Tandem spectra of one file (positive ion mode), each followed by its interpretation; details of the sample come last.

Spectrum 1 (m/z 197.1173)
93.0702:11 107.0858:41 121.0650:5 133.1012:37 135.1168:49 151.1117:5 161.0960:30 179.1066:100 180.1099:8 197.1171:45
Level 2: Loliolide | C11H16O3 | [M+H]+ | CC1(C)CC(O)CC2(C)OC(=O)C=C12. (Benzofurans). Eluted at 134 s.
Fragment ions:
  93.0702 = C7H9+ (loss of C4H8O3)
  107.0858 = C8H11+ (loss of C3H6O3)
  121.0650 = C8H9O+ (loss of C3H8O2)
  133.1012 = C10H13+ (loss of CH2O2 + H2O)
  135.1168 = C10H15+ (loss of CH2O3)
  151.1117 = C10H15O+ (loss of CH2O2)
  161.0960 = C11H13O+ (loss of 2 H2O)
  179.1066 = C11H15O2+ (loss of H2O)
  197.1171 = C11H17O3+ precursor

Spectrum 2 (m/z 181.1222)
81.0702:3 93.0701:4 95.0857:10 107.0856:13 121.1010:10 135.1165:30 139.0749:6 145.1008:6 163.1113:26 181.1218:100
Neutral formula C11H16O2 ([M+H]+); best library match Dihydroactinidiolide, SMILES C1CCC2(C)OC(=O)C=C2C1(C)C. (Organoheterocyclic compounds / Benzofurans). Eluted at 224 s.
Fragment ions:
  81.0702 = C6H9+ (loss of C5H8O2)
  93.0701 = C7H9+ (loss of C4H8O2)
  95.0857 = C7H11+ (loss of C4H6O2)
  107.0856 = C8H11+ (loss of C3H6O2)
  121.1010 = C9H13+ (loss of C2H4O2)
  135.1165 = C10H15+ (loss of CH2O2)
  139.0749 = C8H11O2+ (loss of C3H6)
  145.1008 = C11H13+ (loss of 2 H2O)
  163.1113 = C11H15O+ (loss of H2O)
  181.1218 = C11H17O2+ precursor

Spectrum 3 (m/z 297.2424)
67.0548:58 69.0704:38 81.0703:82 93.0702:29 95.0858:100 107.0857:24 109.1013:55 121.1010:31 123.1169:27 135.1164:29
FA 18:2;O, C18H32O3, [M+H]+ (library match). Only the carbons, unsaturation and extra oxygens of the chain are known. (fatty acid). Eluted at 276 s.
Fragment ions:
  67.0548 = C5H7+
  69.0704 = C5H9+
  81.0703 = C6H9+
  93.0702 = C7H9+
  95.0858 = C7H11+
  107.0857 = C8H11+ (loss of C10H22O3)
  109.1013 = C8H13+ (loss of C10H20O3)
  121.1010 = C9H13+ (loss of C9H20O3)
  123.1169 = C9H15+ (loss of C9H18O3)
  135.1164 = C10H15+ (loss of C8H18O3)

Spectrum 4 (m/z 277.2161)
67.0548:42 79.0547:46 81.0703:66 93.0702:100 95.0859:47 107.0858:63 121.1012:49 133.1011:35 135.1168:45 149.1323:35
FA 18:3;O, C18H30O3, [M+H-H2O]+ (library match). Only the carbons, unsaturation and extra oxygens of the chain are known. (fatty acid). Eluted at 288 s.
Fragment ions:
  67.0548 = C5H7+
  79.0547 = C6H7+ (loss of C12H22O2)
  81.0703 = C6H9+ (loss of C12H20O2)
  93.0702 = C7H9+ (loss of C11H20O2)
  95.0859 = C7H11+ (loss of C11H18O2)
  107.0858 = C8H11+ (loss of C10H18O2)
  121.1012 = C9H13+ (loss of C9H16O2)
  133.1011 = C10H13+ (loss of C8H16O2)
  135.1168 = C10H15+ (loss of C8H14O2)
  149.1323 = C11H17+ (loss of C7H12O2)

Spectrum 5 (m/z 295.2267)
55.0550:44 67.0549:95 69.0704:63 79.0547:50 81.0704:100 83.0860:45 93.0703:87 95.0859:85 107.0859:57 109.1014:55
[M+H]+ of FA 18:3;O, C18H30O3; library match, given at the level the spectrum supports. The places of the oxygens and of any double bond are not determined. Compound class: fatty acid. Eluted at 295 s.
Fragment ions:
  55.0550 = C4H7+
  67.0549 = C5H7+
  69.0704 = C5H9+
  79.0547 = C6H7+
  81.0704 = C6H9+
  83.0860 = C6H11+
  93.0703 = C7H9+
  95.0859 = C7H11+
  107.0859 = C8H11+ (loss of C10H20O3)
  109.1014 = C8H13+ (loss of C10H18O3)

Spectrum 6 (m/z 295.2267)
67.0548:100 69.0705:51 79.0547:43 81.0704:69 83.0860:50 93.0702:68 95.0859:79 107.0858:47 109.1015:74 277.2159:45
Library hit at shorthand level: FA 18:3;O | C18H30O3 | [M+H]+. The places of the oxygens and of any double bond are not determined. Belongs to fatty acid. Eluted at 302 s.
Fragment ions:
  67.0548 = C5H7+
  69.0705 = C5H9+
  79.0547 = C6H7+
  81.0704 = C6H9+
  83.0860 = C6H11+
  93.0702 = C7H9+
  95.0859 = C7H11+
  107.0858 = C8H11+ (loss of C10H20O3)
  109.1015 = C8H13+ (loss of C10H18O3)
  277.2159 = C18H29O2+ (loss of H2O)

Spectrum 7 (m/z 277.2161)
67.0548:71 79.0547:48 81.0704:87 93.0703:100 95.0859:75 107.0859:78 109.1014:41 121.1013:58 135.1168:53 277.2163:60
C18H28O2, seen as [M+H]+: FA 18:4. The chain is known only by its carbons and double bonds. Belongs to fatty acid. Co-elutes with scan 6, which gives this ion as a fragment: possibly formed in the source. Eluted at 302 s.
Fragment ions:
  67.0548 = C5H7+
  79.0547 = C6H7+ (loss of C12H22O2)
  81.0704 = C6H9+ (loss of C12H20O2)
  93.0703 = C7H9+ (loss of C11H20O2)
  95.0859 = C7H11+ (loss of C11H18O2)
  107.0859 = C8H11+ (loss of C10H18O2)
  109.1014 = C8H13+ (loss of C10H16O2)
  121.1013 = C9H13+ (loss of C9H16O2)
  135.1168 = C10H15+ (loss of C8H14O2)
  277.2163 = C18H29O2+ precursor

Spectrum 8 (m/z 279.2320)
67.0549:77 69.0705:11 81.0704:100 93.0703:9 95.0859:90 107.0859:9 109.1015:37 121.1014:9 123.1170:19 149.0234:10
FA 18:3, C18H30O2, [M+H]+ (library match). Double-bond position and branching are not determined. Compound class: fatty acid. Eluted at 337 s.
Fragment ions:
  67.0549 = C5H7+
  69.0705 = C5H9+
  81.0704 = C6H9+ (loss of C12H22O2)
  93.0703 = C7H9+ (loss of C11H22O2)
  95.0859 = C7H11+ (loss of C11H20O2)
  107.0859 = C8H11+ (loss of C10H20O2)
  109.1015 = C8H13+ (loss of C10H18O2)
  121.1014 = C9H13+ (loss of C9H18O2)
  123.1170 = C9H15+ (loss of C9H16O2)

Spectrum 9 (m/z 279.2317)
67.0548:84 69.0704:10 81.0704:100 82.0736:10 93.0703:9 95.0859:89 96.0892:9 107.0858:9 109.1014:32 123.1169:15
C18H32O3, seen as [M+H-H2O]+: FA 18:2;O. The places of the oxygens and of any double bond are not determined. Compound class: fatty acid. Eluted at 340 s.
Fragment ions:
  67.0548 = C5H7+
  69.0704 = C5H9+
  81.0704 = C6H9+ (loss of C12H22O2)
  93.0703 = C7H9+ (loss of C11H22O2)
  95.0859 = C7H11+ (loss of C11H20O2)
  107.0858 = C8H11+ (loss of C10H20O2)
  109.1014 = C8H13+ (loss of C10H18O2)
  123.1169 = C9H15+ (loss of C9H16O2)

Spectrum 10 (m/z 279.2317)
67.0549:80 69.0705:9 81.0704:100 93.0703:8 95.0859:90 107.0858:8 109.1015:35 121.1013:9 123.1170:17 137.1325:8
FA 18:3, C18H30O2, [M+H]+ (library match). (fatty acid). Eluted at 341 s.
Fragment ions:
  67.0549 = C5H7+
  69.0705 = C5H9+
  81.0704 = C6H9+ (loss of C12H22O2)
  93.0703 = C7H9+ (loss of C11H22O2)
  95.0859 = C7H11+ (loss of C11H20O2)
  107.0858 = C8H11+ (loss of C10H20O2)
  109.1015 = C8H13+ (loss of C10H18O2)
  121.1013 = C9H13+ (loss of C9H18O2)
  123.1170 = C9H15+ (loss of C9H16O2)
  137.1325 = C10H17+ (loss of C8H14O2)

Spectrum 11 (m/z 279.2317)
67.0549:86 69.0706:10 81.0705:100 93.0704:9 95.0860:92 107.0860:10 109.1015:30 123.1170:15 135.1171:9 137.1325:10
Lipid FA 18:3 (C18H30O2, [M+H]+), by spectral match. The chain is known only by its carbons and double bonds. Belongs to fatty acid. Eluted at 344 s.
Fragment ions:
  67.0549 = C5H7+
  69.0706 = C5H9+
  81.0705 = C6H9+ (loss of C12H22O2)
  93.0704 = C7H9+ (loss of C11H22O2)
  95.0860 = C7H11+ (loss of C11H20O2)
  107.0860 = C8H11+ (loss of C10H20O2)
  109.1015 = C8H13+ (loss of C10H18O2)
  123.1170 = C9H15+ (loss of C9H16O2)
  135.1171 = C10H15+ (loss of C8H16O2)
  137.1325 = C10H17+ (loss of C8H14O2)

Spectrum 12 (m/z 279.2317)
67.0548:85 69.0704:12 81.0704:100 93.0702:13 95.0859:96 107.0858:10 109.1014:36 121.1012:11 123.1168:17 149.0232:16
C18H32O3, seen as [M+H-H2O]+: FA 18:2;O. The places of the oxygens and of any double bond are not determined. (fatty acid). Eluted at 347 s.
Fragment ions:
  67.0548 = C5H7+
  69.0704 = C5H9+
  81.0704 = C6H9+ (loss of C12H22O2)
  93.0702 = C7H9+ (loss of C11H22O2)
  95.0859 = C7H11+ (loss of C11H20O2)
  107.0858 = C8H11+ (loss of C10H20O2)
  109.1014 = C8H13+ (loss of C10H18O2)
  121.1012 = C9H13+ (loss of C9H18O2)
  123.1168 = C9H15+ (loss of C9H16O2)

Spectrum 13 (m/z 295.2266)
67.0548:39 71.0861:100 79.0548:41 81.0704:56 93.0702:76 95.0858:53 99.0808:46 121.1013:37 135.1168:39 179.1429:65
C18H30O3, seen as [M+H]+: FA 18:3;O. Class: fatty acid. Eluted at 350 s.
Fragment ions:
  67.0548 = C5H7+
  71.0861 = C5H11+
  79.0548 = C6H7+
  81.0704 = C6H9+
  93.0702 = C7H9+
  95.0858 = C7H11+
  99.0808 = C6H11O+ (loss of C12H20O2)
  121.1013 = C9H13+ (loss of C9H18O3)
  135.1168 = C10H15+ (loss of C8H16O3)
  179.1429 = C12H19O+ (loss of C6H12O2)

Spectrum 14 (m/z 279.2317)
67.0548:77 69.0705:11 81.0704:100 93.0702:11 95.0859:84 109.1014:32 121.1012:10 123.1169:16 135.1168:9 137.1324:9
C18H30O2, seen as [M+H]+: FA 18:3. The chain is known only by its carbons and double bonds. Compound class: fatty acid. Eluted at 351 s.
Fragment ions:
  67.0548 = C5H7+
  69.0705 = C5H9+
  81.0704 = C6H9+ (loss of C12H22O2)
  93.0702 = C7H9+ (loss of C11H22O2)
  95.0859 = C7H11+ (loss of C11H20O2)
  109.1014 = C8H13+ (loss of C10H18O2)
  121.1012 = C9H13+ (loss of C9H18O2)
  123.1169 = C9H15+ (loss of C9H16O2)
  135.1168 = C10H15+ (loss of C8H16O2)
  137.1324 = C10H17+ (loss of C8H14O2)

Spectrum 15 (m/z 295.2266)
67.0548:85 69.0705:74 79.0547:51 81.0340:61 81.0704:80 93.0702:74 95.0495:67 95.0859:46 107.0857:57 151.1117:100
[M+H]+ of FA 18:3;O, C18H30O3; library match, given at the level the spectrum supports. The places of the oxygens and of any double bond are not determined. (fatty acid). Eluted at 357 s.
Fragment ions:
  67.0548 = C5H7+
  69.0705 = C5H9+
  79.0547 = C6H7+
  81.0340 = C5H5O+
  81.0704 = C6H9+
  93.0702 = C7H9+
  95.0495 = C6H7O+
  95.0859 = C7H11+
  107.0857 = C8H11+ (loss of C10H20O3)
  151.1117 = C10H15O+ (loss of C8H16O2)

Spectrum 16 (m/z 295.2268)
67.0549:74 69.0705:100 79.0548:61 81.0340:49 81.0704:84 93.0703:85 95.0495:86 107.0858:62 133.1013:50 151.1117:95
FA 18:3;O, C18H30O3, [M+H]+ (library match). Class: fatty acid. Eluted at 362 s.
Fragment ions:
  67.0549 = C5H7+
  69.0705 = C5H9+
  79.0548 = C6H7+
  81.0340 = C5H5O+
  81.0704 = C6H9+
  93.0703 = C7H9+
  95.0495 = C6H7O+
  107.0858 = C8H11+ (loss of C10H20O3)
  133.1013 = C10H13+ (loss of C8H18O3)
  151.1117 = C10H15O+ (loss of C8H16O2)

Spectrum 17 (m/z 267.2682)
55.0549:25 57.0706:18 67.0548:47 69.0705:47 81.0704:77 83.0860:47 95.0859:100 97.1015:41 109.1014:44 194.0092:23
C18H34O, seen as [M+H]+: FOH 18:2. Compound class: fatty alcohol. Eluted at 379 s.
Fragment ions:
  55.0549 = C4H7+
  57.0706 = C4H9+
  67.0548 = C5H7+
  69.0705 = C5H9+ (loss of C13H26O)
  81.0704 = C6H9+ (loss of C12H26O)
  83.0860 = C6H11+ (loss of C12H24O)
  95.0859 = C7H11+ (loss of C11H24O)
  97.1015 = C7H13+ (loss of C11H22O)
  109.1014 = C8H13+ (loss of C10H22O)

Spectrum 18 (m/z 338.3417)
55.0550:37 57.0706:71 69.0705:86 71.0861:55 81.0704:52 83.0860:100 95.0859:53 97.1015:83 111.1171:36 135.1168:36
FA 22:1 amide, C22H43NO, [M+H]+ (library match). Belongs to fatty acid amide. Eluted at 506 s.
Fragment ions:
  55.0550 = C4H7+
  57.0706 = C4H9+
  69.0705 = C5H9+
  71.0861 = C5H11+
  81.0704 = C6H9+
  83.0860 = C6H11+
  95.0859 = C7H11+
  97.1015 = C7H13+
  111.1171 = C8H15+
  135.1168 = C10H15+

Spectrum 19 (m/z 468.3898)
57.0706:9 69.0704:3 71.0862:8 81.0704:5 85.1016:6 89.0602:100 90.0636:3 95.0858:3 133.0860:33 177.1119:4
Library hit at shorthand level: *NCCc1ncc[nH]1 with * = one 23:1 acyl chain | C28H51N3O | [M+Na]+. Eluted at 527 s.
Fragment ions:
  57.0706 = C4H9+
  71.0862 = C5H11+
  85.1016 = C6H13+

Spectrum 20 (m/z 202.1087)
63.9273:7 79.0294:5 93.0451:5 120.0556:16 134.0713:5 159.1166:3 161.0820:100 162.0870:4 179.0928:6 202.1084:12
C10H13N5O, seen as [M+H-H2O]+. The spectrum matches Zeatin, CC(=CCNc1ncnc2[nH]cnc12)CO (MSI level 2). Regioisomers cannot be ruled out by MS2. Class: Organoheterocyclic compounds / Imidazopyrimidines. Eluted at 608 s.
Fragment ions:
  79.0294 = C4H3N2+ (loss of C6H9N3)
  120.0556 = C6H6N3+ (loss of C4H6N2)
  134.0713 = C7H8N3+ (loss of C3H4N2)
  161.0820 = C8H9N4+ (loss of C2H3N)
  202.1084 = C10H12N5+ precursor

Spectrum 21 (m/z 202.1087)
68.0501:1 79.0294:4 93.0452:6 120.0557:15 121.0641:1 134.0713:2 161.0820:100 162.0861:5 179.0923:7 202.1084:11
Zeatin, C10H13N5O, [M+H-H2O]+, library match (level 2). SMILES CC(=CCNc1ncnc2[nH]cnc12)CO Regioisomers cannot be ruled out by MS2. (Organoheterocyclic compounds / Imidazopyrimidines). Eluted at 619 s.
Fragment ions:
  79.0294 = C4H3N2+ (loss of C6H9N3)
  93.0452 = C5H5N2+ (loss of C5H7N3)
  120.0557 = C6H6N3+ (loss of C4H6N2)
  161.0820 = C8H9N4+ (loss of C2H3N)
  202.1084 = C10H12N5+ precursor

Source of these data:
Organism: Euphorbiaceae
MS platform: Q-Exactive Plus
Preparation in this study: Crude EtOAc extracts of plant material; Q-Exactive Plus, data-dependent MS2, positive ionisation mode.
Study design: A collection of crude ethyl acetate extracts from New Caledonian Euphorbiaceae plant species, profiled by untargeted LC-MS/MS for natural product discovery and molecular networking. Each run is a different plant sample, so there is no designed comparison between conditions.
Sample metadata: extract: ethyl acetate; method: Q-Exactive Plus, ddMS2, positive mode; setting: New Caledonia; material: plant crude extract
Project: New Caledonian Euphorbiaceae part1
